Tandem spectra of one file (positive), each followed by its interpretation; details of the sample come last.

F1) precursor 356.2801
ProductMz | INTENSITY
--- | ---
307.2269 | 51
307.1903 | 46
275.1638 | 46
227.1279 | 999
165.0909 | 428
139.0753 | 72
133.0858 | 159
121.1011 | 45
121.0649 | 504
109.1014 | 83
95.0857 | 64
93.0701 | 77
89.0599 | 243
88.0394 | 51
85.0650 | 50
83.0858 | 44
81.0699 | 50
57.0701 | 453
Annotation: The ion is C20H38NO4+. Class: Benzene and substituted derivatives. Confidence 1.00. Observed at 579 s.
Fragment ions: 57.0701 C4H9+; 81.0699 C6H9+; 83.0858 C6H11+; 85.0650 C5H9O+; 93.0701 C7H9+; 95.0857 C7H11+; 109.1014 C8H13+; 121.0649 C8H9O+; 121.1011 C9H13+; 139.0753 C8H11O2+; 165.0909 C10H13O2+; 227.1279 C12H19O4+; 307.2269 C19H31O3+

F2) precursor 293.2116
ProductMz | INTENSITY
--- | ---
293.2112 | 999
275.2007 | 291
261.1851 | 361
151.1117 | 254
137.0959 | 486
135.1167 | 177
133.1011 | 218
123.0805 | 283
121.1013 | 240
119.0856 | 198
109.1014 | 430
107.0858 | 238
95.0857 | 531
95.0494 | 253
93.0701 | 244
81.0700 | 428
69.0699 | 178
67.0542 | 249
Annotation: The ion is C18H29O3+. Confidence 1.00. Observed at 579 s.
Fragment ions: 67.0542 C5H7+; 69.0699 C5H9+; 81.0700 C6H9+; 93.0701 C7H9+; 95.0494 C6H7O+; 95.0857 C7H11+; 107.0858 C8H11+; 109.1014 C8H13+; 119.0856 C9H11+; 121.1013 C9H13+; 133.1011 C10H13+; 135.1167 C10H15+; 137.0959 C9H13O+; 151.1117 C10H15O+; 261.1851 C17H25O2+; 275.2007 C18H27O2+; 293.2112 precursor

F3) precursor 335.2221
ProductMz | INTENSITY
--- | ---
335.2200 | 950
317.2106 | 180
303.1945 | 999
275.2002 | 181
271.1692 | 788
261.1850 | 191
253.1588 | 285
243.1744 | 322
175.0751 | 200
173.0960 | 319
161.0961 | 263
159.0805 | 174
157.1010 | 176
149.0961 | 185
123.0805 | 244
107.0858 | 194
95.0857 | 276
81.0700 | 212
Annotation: The ion is C20H31O4+. Confidence 1.00. Observed at 580 s.
Fragment ions: 81.0700 C6H9+; 95.0857 C7H11+; 107.0858 C8H11+; 149.0961 C10H13O+; 157.1010 C12H13+; 159.0805 C11H11O+; 161.0961 C11H13O+; 173.0960 C12H13O+; 175.0751 C11H11O2+; 243.1744 C17H23O+; 253.1588 C18H21O+; 261.1850 C17H25O2+; 271.1692 C18H23O2+; 275.2002 C18H27O2+; 303.1945 C19H27O3+; 317.2106 C20H29O3+; 335.2200 precursor

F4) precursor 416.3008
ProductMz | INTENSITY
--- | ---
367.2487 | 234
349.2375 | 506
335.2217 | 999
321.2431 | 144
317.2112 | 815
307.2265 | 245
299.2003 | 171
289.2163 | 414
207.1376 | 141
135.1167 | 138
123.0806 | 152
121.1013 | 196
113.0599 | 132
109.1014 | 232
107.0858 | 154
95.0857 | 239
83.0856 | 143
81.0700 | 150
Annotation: C22H42NO6+; most likely C22H38O6 as [M+NH4]+. No structure assigned. Confidence 0.98. Observed at 581 s.
Fragment ions: 81.0700 C6H9+; 83.0856 C6H11+; 95.0857 C7H11+; 107.0858 C8H11+; 109.1014 C8H13+; 113.0599 C6H9O2+; 121.1013 C9H13+; 135.1167 C10H15+; 207.1376 C13H19O2+; 289.2163 C19H29O2+; 299.2003 C20H27O2+; 307.2265 C19H31O3+; 317.2112 C20H29O3+; 321.2431 C20H33O3+; 335.2217 C20H31O4+; 349.2375 C21H33O4+; 367.2487 C21H35O5+

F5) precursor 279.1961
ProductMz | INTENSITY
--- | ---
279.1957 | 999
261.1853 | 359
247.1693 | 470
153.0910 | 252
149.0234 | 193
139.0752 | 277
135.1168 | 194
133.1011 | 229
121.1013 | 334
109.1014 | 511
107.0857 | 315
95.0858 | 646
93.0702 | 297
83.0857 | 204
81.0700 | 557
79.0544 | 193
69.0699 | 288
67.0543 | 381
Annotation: The ion is C17H27O3+. Confidence 1.00. Observed at 581 s.
Fragment ions: 67.0543 C5H7+; 69.0699 C5H9+; 79.0544 C6H7+; 81.0700 C6H9+; 83.0857 C6H11+; 93.0702 C7H9+; 95.0858 C7H11+; 107.0857 C8H11+; 109.1014 C8H13+; 121.1013 C9H13+; 133.1011 C10H13+; 135.1168 C10H15+; 139.0752 C8H11O2+; 153.0910 C9H13O2+; 247.1693 C16H23O2+; 261.1853 C17H25O2+; 279.1957 precursor

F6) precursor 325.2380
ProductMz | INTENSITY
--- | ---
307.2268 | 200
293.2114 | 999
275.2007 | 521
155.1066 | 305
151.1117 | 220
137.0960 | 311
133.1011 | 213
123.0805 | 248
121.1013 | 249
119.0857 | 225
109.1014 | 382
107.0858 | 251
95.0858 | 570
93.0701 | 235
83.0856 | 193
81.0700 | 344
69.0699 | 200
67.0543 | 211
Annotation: The ion is C19H33O4+. Confidence 1.00. Observed at 581 s.
Fragment ions: 67.0543 C5H7+; 69.0699 C5H9+; 81.0700 C6H9+; 83.0856 C6H11+; 93.0701 C7H9+; 95.0858 C7H11+; 107.0858 C8H11+; 109.1014 C8H13+; 119.0857 C9H11+; 121.1013 C9H13+; 133.1011 C10H13+; 137.0960 C9H13O+; 151.1117 C10H15O+; 155.1066 C9H15O2+; 275.2007 C18H27O2+; 293.2114 C18H29O3+; 307.2268 C19H31O3+

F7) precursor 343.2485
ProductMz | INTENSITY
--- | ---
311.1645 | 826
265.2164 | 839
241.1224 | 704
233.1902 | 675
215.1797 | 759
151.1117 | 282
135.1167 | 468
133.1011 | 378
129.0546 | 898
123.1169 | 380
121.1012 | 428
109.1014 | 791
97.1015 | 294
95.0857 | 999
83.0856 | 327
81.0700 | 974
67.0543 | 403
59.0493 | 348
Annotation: The ion is C19H35O5+. This ion alone may not settle the call. Confidence 0.96. Observed at 582 s.
Fragment ions: 59.0493 C3H7O+; 67.0543 C5H7+; 81.0700 C6H9+; 83.0856 C6H11+; 95.0857 C7H11+; 97.1015 C7H13+; 109.1014 C8H13+; 121.1012 C9H13+; 123.1169 C9H15+; 129.0546 C6H9O3+; 133.1011 C10H13+; 135.1167 C10H15+; 151.1117 C10H15O+; 215.1797 C16H23+; 233.1902 C16H25O+; 265.2164 C17H29O2+

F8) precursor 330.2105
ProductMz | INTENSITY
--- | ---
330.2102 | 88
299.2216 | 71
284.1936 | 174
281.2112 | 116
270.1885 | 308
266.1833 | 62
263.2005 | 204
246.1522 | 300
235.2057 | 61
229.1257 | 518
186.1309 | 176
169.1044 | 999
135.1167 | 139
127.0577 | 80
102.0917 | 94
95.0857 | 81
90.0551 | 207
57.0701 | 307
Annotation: C17H32NO3S+; most likely C17H31NO3S as [M+H]+. No structure assigned. Confidence 0.90. Observed at 583 s.
Fragment ions: 57.0701 C4H9+; 90.0551 C3H8NO2+; 95.0857 C7H11+; 102.0917 C5H12NO+; 127.0577 C7H11S+; 135.1167 C10H15+; 169.1044 C10H17S+; 186.1309 C10H20NS+; 229.1257 C12H21O2S+; 235.2057 C16H27O+; 246.1522 C12H24NO2S+; 263.2005 C17H27O2+; 270.1885 C15H28NOS+; 281.2112 C17H29O3+; 330.2102 precursor

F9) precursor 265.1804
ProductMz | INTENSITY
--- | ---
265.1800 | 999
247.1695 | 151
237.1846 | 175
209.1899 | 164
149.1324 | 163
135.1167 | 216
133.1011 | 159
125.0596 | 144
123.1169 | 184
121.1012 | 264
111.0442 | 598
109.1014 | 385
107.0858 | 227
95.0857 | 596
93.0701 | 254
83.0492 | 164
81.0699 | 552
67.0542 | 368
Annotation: The ion is C16H25O3+. Confidence 0.99. Observed at 583 s.
Fragment ions: 67.0542 C5H7+; 81.0699 C6H9+; 83.0492 C5H7O+; 93.0701 C7H9+; 95.0857 C7H11+; 107.0858 C8H11+; 109.1014 C8H13+; 111.0442 C6H7O2+; 121.1012 C9H13+; 123.1169 C9H15+; 125.0596 C7H9O2+; 133.1011 C10H13+; 135.1167 C10H15+; 149.1324 C11H17+; 209.1899 C14H25O+; 237.1846 C15H25O2+; 247.1695 C16H23O2+; 265.1800 precursor

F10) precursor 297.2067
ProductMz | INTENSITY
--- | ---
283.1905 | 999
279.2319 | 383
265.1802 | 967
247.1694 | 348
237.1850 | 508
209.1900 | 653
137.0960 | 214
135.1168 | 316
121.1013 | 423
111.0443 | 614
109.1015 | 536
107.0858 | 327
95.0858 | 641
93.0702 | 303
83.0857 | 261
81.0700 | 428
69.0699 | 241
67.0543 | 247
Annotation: The ion is C17H29O4+. Confidence 0.97. Observed at 584 s.
Fragment ions: 67.0543 C5H7+; 69.0699 C5H9+; 81.0700 C6H9+; 83.0857 C6H11+; 93.0702 C7H9+; 95.0858 C7H11+; 107.0858 C8H11+; 109.1015 C8H13+; 111.0443 C6H7O2+; 121.1013 C9H13+; 135.1168 C10H15+; 137.0960 C9H13O+; 209.1900 C14H25O+; 237.1850 C15H25O2+; 247.1694 C16H23O2+; 265.1802 C16H25O3+; 283.1905 C16H27O4+

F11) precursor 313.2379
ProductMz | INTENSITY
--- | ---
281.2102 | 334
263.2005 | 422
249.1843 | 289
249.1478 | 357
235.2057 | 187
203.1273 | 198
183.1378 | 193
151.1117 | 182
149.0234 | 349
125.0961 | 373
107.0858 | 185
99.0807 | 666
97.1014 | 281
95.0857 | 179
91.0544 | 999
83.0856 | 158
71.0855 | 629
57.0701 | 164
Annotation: The ion is C18H33O4+. Confidence 1.00. Observed at 584 s.
Fragment ions: 57.0701 C4H9+; 71.0855 C5H11+; 83.0856 C6H11+; 91.0544 C7H7+; 95.0857 C7H11+; 97.1014 C7H13+; 99.0807 C6H11O+; 107.0858 C8H11+; 125.0961 C8H13O+; 151.1117 C10H15O+; 183.1378 C11H19O2+; 203.1273 C10H19O4+; 235.2057 C16H27O+; 249.1843 C16H25O2+; 263.2005 C17H27O2+; 281.2102 C17H29O3+

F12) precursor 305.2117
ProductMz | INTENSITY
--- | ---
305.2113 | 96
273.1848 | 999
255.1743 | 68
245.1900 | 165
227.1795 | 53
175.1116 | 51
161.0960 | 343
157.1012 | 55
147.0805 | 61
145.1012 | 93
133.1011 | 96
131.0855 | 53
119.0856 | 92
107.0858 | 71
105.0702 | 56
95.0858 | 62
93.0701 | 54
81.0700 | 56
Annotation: The ion is C19H29O3+. Confidence 1.00. Observed at 585 s.
Fragment ions: 81.0700 C6H9+; 93.0701 C7H9+; 95.0858 C7H11+; 105.0702 C8H9+; 107.0858 C8H11+; 119.0856 C9H11+; 131.0855 C10H11+; 133.1011 C10H13+; 145.1012 C11H13+; 147.0805 C10H11O+; 157.1012 C12H13+; 161.0960 C11H13O+; 175.1116 C12H15O+; 227.1795 C17H23+; 245.1900 C17H25O+; 255.1743 C18H23O+; 273.1848 C18H25O2+; 305.2113 precursor

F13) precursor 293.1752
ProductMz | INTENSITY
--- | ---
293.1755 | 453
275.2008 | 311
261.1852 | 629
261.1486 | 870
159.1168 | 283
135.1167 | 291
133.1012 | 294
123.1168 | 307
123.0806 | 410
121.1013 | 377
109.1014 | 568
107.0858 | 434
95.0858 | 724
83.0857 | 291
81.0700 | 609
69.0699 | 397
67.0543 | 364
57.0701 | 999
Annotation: The ion is C17H25O4+. Confidence 0.99. Observed at 585 s.
Fragment ions: 57.0701 C4H9+; 67.0543 C5H7+; 69.0699 C5H9+; 81.0700 C6H9+; 83.0857 C6H11+; 95.0858 C7H11+; 107.0858 C8H11+; 109.1014 C8H13+; 121.1013 C9H13+; 123.1168 C9H15+; 133.1012 C10H13+; 135.1167 C10H15+; 159.1168 C12H15+; 261.1486 C16H21O3+; 293.1755 precursor

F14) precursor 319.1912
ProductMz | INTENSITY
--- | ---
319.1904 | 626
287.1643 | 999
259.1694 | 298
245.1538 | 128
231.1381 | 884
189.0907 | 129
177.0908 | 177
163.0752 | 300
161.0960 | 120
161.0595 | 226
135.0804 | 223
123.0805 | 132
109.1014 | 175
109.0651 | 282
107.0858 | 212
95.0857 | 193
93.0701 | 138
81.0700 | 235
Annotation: The ion is C19H27O4+. Confidence 1.00. Observed at 586 s.
Fragment ions: 81.0700 C6H9+; 93.0701 C7H9+; 95.0857 C7H11+; 107.0858 C8H11+; 109.0651 C7H9O+; 109.1014 C8H13+; 135.0804 C9H11O+; 161.0595 C10H9O2+; 161.0960 C11H13O+; 163.0752 C10H11O2+; 177.0908 C11H13O2+; 189.0907 C12H13O2+; 231.1381 C15H19O2+; 245.1538 C16H21O2+; 259.1694 C17H23O2+; 287.1643 C18H23O3+; 319.1904 precursor

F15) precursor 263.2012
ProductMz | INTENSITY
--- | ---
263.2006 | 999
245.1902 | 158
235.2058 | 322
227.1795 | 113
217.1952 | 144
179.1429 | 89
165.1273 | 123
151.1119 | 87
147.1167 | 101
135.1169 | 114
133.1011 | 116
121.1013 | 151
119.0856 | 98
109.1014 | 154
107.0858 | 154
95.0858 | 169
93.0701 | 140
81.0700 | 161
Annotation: The ion is C17H27O2+. Confidence 1.00. Co-elutes with F11, which gives this ion as a fragment: possibly formed in the source. Observed at 588 s.
Fragment ions: 81.0700 C6H9+; 93.0701 C7H9+; 95.0858 C7H11+; 107.0858 C8H11+; 109.1014 C8H13+; 119.0856 C9H11+; 121.1013 C9H13+; 133.1011 C10H13+; 135.1169 C10H15+; 147.1167 C11H15+; 151.1119 C10H15O+; 165.1273 C11H17O+; 179.1429 C12H19O+; 217.1952 C16H25+; 227.1795 C17H23+; 235.2058 C16H27O+; 245.1902 C17H25O+; 263.2006 precursor

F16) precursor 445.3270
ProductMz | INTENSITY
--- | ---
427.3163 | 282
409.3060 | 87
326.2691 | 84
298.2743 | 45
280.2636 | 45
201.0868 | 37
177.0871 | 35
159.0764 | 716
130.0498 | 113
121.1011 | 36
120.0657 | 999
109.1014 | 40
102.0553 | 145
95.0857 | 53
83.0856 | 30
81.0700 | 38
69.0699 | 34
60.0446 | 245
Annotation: C23H45N2O6+; most likely C23H44N2O6 as [M+H]+. No structure assigned. Class: Carboxylic acids and derivatives. Confidence 0.99. Observed at 588 s.
Fragment ions: 60.0446 C2H6NO+; 95.0857 C7H11+; 102.0553 C4H8NO2+; 109.1014 C8H13+; 120.0657 C4H10NO3+; 130.0498 C5H8NO3+; 159.0764 C6H11N2O3+; 280.2636 C18H34NO+; 298.2743 C18H36NO2+; 326.2691 C19H36NO3+; 409.3060 C23H41N2O4+; 427.3163 C23H43N2O5+

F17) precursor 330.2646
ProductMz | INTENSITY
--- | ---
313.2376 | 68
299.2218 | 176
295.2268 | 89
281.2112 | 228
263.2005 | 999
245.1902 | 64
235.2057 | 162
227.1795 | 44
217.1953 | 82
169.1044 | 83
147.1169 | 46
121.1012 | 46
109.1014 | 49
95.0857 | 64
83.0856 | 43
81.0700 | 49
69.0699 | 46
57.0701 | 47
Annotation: C18H36NO4+; most likely C18H32O4 as [M+NH4]+. No structure assigned. Confidence 0.97. Observed at 588 s.
Fragment ions: 57.0701 C4H9+; 69.0699 C5H9+; 81.0700 C6H9+; 83.0856 C6H11+; 95.0857 C7H11+; 109.1014 C8H13+; 121.1012 C9H13+; 147.1169 C11H15+; 217.1953 C16H25+; 227.1795 C17H23+; 235.2057 C16H27O+; 245.1902 C17H25O+; 263.2005 C17H27O2+; 281.2112 C17H29O3+; 295.2268 C18H31O3+; 299.2218 C17H31O4+; 313.2376 C18H33O4+

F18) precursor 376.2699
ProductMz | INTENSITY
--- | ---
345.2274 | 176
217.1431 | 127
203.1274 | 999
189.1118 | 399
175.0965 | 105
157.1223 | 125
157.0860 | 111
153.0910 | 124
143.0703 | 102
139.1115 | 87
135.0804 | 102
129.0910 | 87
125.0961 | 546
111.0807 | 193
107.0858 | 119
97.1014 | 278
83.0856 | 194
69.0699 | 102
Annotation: The ion is C19H38NO6+. Confidence 1.00. Observed at 589 s.
Fragment ions: 69.0699 C5H9+; 83.0856 C6H11+; 97.1014 C7H13+; 107.0858 C8H11+; 111.0807 C7H11O+; 125.0961 C8H13O+; 129.0910 C7H13O2+; 135.0804 C9H11O+; 139.1115 C9H15O+; 143.0703 C7H11O3+; 153.0910 C9H13O2+; 157.0860 C8H13O3+; 157.1223 C9H17O2+; 175.0965 C8H15O4+; 189.1118 C9H17O4+; 203.1274 C10H19O4+; 217.1431 C11H21O4+; 345.2274 C18H33O6+

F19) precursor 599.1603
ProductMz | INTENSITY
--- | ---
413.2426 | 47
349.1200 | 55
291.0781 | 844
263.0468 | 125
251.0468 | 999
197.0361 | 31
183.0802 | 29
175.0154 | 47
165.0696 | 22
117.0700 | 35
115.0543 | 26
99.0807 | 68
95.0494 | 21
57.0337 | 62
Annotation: C30H33O9P2+; most likely C30H32O9P2 as [M+H]+. No structure assigned. Class: Organic phosphoric acids and derivatives. Confidence 0.98. Observed at 589 s.
Fragment ions: 57.0337 C3H5O+; 99.0807 C6H11O+; 175.0154 C6H8O4P+; 251.0468 C12H12O4P+; 263.0468 C13H12O4P+; 291.0781 C15H16O4P+; 349.1200 C18H22O5P+
Structure candidates for C30H32O9P2 [M+H]+, most likely first: CC(COP(=O)(Oc1ccccc1)Oc1ccccc1)OC(C)COP(=O)(Oc1ccccc1)Oc1ccccc1 0.11; O=P(OCCCOCCCOP(=O)(Oc1ccccc1)Oc1ccccc1)(Oc1ccccc1)Oc1ccccc1 (in silico) 0.06; CC(COCC(C)OP(=O)(Oc1ccccc1)Oc1ccccc1)OP(=O)(Oc1ccccc1)Oc1ccccc1 (in silico) 0.04; other 0.79

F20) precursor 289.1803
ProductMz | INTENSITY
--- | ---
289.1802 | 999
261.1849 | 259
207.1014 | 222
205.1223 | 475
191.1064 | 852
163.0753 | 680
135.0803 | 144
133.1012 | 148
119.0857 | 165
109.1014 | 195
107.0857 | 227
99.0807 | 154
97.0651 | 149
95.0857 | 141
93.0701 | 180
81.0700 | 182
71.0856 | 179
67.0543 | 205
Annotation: The ion is C18H25O3+. Confidence 0.99. Observed at 590 s.
Fragment ions: 67.0543 C5H7+; 71.0856 C5H11+; 81.0700 C6H9+; 93.0701 C7H9+; 95.0857 C7H11+; 97.0651 C6H9O+; 99.0807 C6H11O+; 107.0857 C8H11+; 109.1014 C8H13+; 119.0857 C9H11+; 133.1012 C10H13+; 135.0803 C9H11O+; 163.0753 C10H11O2+; 191.1064 C12H15O2+; 205.1223 C13H17O2+; 207.1014 C12H15O3+; 261.1849 C17H25O2+; 289.1802 precursor

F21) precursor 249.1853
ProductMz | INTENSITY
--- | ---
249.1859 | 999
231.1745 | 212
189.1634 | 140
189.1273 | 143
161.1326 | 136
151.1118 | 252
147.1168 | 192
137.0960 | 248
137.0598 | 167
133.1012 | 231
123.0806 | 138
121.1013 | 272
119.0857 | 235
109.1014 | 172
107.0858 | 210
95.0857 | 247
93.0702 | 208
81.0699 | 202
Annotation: The ion is C16H25O2+. Confidence 1.00. Observed at 591 s.
Fragment ions: 81.0699 C6H9+; 93.0702 C7H9+; 95.0857 C7H11+; 107.0858 C8H11+; 109.1014 C8H13+; 119.0857 C9H11+; 121.1013 C9H13+; 133.1012 C10H13+; 137.0598 C8H9O2+; 137.0960 C9H13O+; 147.1168 C11H15+; 151.1118 C10H15O+; 161.1326 C12H17+; 189.1273 C13H17O+; 189.1634 C14H21+; 231.1745 C16H23O+; 249.1859 precursor

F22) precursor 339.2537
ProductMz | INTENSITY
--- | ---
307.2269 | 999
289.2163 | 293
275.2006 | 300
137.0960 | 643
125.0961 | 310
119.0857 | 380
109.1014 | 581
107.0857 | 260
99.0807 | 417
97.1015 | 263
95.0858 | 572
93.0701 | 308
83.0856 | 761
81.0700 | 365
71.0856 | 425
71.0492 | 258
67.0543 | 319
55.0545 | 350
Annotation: The ion is C20H35O4+. Confidence 1.00. Observed at 593 s.
Fragment ions: 55.0545 C4H7+; 67.0543 C5H7+; 71.0492 C4H7O+; 71.0856 C5H11+; 81.0700 C6H9+; 83.0856 C6H11+; 93.0701 C7H9+; 95.0858 C7H11+; 97.1015 C7H13+; 99.0807 C6H11O+; 107.0857 C8H11+; 109.1014 C8H13+; 119.0857 C9H11+; 125.0961 C8H13O+; 137.0960 C9H13O+; 275.2006 C18H27O2+; 289.2163 C19H29O2+; 307.2269 C19H31O3+

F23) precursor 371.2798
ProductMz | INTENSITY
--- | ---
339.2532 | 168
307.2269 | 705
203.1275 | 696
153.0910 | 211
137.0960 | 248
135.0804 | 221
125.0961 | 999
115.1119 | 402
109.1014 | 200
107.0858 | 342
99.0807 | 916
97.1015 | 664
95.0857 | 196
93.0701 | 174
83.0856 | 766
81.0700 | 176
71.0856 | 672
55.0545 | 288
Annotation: C21H39O5+; most likely C21H38O5 as [M+H]+. No structure assigned. Confidence 0.97. Observed at 593 s.
Fragment ions: 55.0545 C4H7+; 71.0856 C5H11+; 81.0700 C6H9+; 83.0856 C6H11+; 93.0701 C7H9+; 95.0857 C7H11+; 97.1015 C7H13+; 99.0807 C6H11O+; 107.0858 C8H11+; 109.1014 C8H13+; 115.1119 C7H15O+; 125.0961 C8H13O+; 135.0804 C9H11O+; 137.0960 C9H13O+; 153.0910 C9H13O2+; 203.1275 C10H19O4+; 307.2269 C19H31O3+; 339.2532 C20H35O4+

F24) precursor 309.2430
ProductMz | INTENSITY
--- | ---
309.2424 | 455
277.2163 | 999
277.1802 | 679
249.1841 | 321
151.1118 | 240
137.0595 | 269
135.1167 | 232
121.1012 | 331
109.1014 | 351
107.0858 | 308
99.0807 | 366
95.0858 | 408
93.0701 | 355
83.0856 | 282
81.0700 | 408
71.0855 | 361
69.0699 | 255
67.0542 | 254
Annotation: The ion is C19H33O3+. Confidence 1.00. Observed at 593 s.
Fragment ions: 67.0542 C5H7+; 69.0699 C5H9+; 71.0855 C5H11+; 81.0700 C6H9+; 83.0856 C6H11+; 93.0701 C7H9+; 95.0858 C7H11+; 99.0807 C6H11O+; 107.0858 C8H11+; 109.1014 C8H13+; 121.1012 C9H13+; 135.1167 C10H15+; 137.0595 C8H9O2+; 151.1118 C10H15O+; 249.1841 C16H25O2+; 277.2163 C18H29O2+; 309.2424 precursor

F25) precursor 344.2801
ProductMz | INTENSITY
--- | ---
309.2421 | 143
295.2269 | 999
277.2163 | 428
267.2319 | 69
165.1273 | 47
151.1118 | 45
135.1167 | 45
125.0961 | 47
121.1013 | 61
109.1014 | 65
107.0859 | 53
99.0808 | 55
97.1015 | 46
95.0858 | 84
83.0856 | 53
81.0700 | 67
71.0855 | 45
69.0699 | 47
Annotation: The ion is C19H38NO4+. Confidence 1.00. Observed at 593 s.
Fragment ions: 69.0699 C5H9+; 71.0855 C5H11+; 81.0700 C6H9+; 83.0856 C6H11+; 95.0858 C7H11+; 97.1015 C7H13+; 99.0808 C6H11O+; 107.0859 C8H11+; 109.1014 C8H13+; 121.1013 C9H13+; 125.0961 C8H13O+; 135.1167 C10H15+; 151.1118 C10H15O+; 165.1273 C11H17O+; 267.2319 C17H31O2+; 277.2163 C18H29O2+; 295.2269 C18H31O3+; 309.2421 C19H33O3+

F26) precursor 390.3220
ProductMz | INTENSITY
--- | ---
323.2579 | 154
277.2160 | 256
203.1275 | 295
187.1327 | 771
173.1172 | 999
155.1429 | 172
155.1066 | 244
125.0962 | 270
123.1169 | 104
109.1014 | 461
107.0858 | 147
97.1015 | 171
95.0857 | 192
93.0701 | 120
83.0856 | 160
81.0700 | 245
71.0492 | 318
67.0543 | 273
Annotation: C21H44NO5+; most likely C21H40O5 as [M+NH4]+. No structure assigned. Confidence 0.92. Observed at 595 s.
Fragment ions: 67.0543 C5H7+; 71.0492 C4H7O+; 81.0700 C6H9+; 83.0856 C6H11+; 93.0701 C7H9+; 95.0857 C7H11+; 97.1015 C7H13+; 107.0858 C8H11+; 109.1014 C8H13+; 123.1169 C9H15+; 125.0962 C8H13O+; 155.1066 C9H15O2+; 155.1429 C10H19O+; 173.1172 C9H17O3+; 187.1327 C10H19O3+; 203.1275 C10H19O4+; 277.2160 C18H29O2+; 323.2579 C20H35O3+

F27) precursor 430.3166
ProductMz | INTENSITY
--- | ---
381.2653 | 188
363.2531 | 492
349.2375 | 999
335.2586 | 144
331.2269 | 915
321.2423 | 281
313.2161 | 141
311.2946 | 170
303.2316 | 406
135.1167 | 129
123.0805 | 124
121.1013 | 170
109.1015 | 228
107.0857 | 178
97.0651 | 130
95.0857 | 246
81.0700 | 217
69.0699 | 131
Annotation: C23H44NO6+; most likely C23H40O6 as [M+NH4]+. No structure assigned. Confidence 0.98. Observed at 595 s.
Fragment ions: 69.0699 C5H9+; 81.0700 C6H9+; 95.0857 C7H11+; 97.0651 C6H9O+; 107.0857 C8H11+; 109.1015 C8H13+; 121.1013 C9H13+; 135.1167 C10H15+; 303.2316 C20H31O2+; 311.2946 C20H39O2+; 313.2161 C21H29O2+; 321.2423 C20H33O3+; 331.2269 C21H31O3+; 335.2586 C21H35O3+; 349.2375 C21H33O4+; 363.2531 C22H35O4+; 381.2653 C22H37O5+

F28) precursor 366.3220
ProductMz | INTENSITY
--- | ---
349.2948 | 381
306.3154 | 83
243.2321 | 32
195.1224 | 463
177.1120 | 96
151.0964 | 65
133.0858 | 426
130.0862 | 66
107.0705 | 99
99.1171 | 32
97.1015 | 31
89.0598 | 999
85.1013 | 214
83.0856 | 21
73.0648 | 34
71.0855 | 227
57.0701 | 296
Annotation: C19H44NO5+; most likely C19H40O5 as [M+NH4]+. No structure assigned. Confidence 1.00. Observed at 597 s.
Fragment ions: 57.0701 C4H9+; 71.0855 C5H11+; 85.1013 C6H13+; 107.0705 C4H11O3+; 151.0964 C6H15O4+; 195.1224 C8H19O5+; 349.2948 C19H41O5+
Structure candidates for C19H40O5 [M+NH4]+, most likely first: 2-[2-[2-(2-undecoxyethoxy)ethoxy]ethoxy]ethanol, CCCCCCCCCCCOCCOCCOCCOCCO 0.50; 2-[2-[2-[2-(9-methyldecoxy)ethoxy]ethoxy]ethoxy]ethanol, CC(C)CCCCCCCCOCCOCCOCCOCCO 0.04; other 0.46

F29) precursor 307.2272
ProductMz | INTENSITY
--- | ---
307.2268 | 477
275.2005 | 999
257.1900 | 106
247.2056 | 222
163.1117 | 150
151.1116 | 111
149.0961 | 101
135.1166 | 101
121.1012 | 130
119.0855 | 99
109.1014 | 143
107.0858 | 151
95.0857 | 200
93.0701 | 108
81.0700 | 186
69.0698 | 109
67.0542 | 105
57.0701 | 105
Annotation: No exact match. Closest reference: FA 18:2;O3 ([M+H-2H2O]+ 293.2111), shifted by +14.0157 (+CH2). 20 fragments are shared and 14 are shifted. Ion formula C19H31O3+. Likely change: one more CH2 (methylated form or homolog). The link is tentative. Observed at 597 s.
Fragment ions: 67.0542 C5H7+; 69.0698 C5H9+; 81.0700 C6H9+; 93.0701 C7H9+; 95.0857 C7H11+; 107.0858 C8H11+; 109.1014 C8H13+; 119.0855 C9H11+; 121.1012 C9H13+; 135.1166 C10H15+; 149.0961 C10H13O+; 151.1116 C10H15O+; 163.1117 C11H15O+; 247.2056 C17H27O+; 257.1900 C18H25O+; 275.2005 C18H27O2+; 307.2268 precursor

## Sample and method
Listed for the study as a whole: environmental samples, Synechococcus
Instrument: Q Exactive
Method: positive mode, Q Exactive, MS2 DDA
Material: marine DOM extract with 45 ug/mL algae extract added
Data set: DOM LCMS Interlab Ring Trial - Lab 2
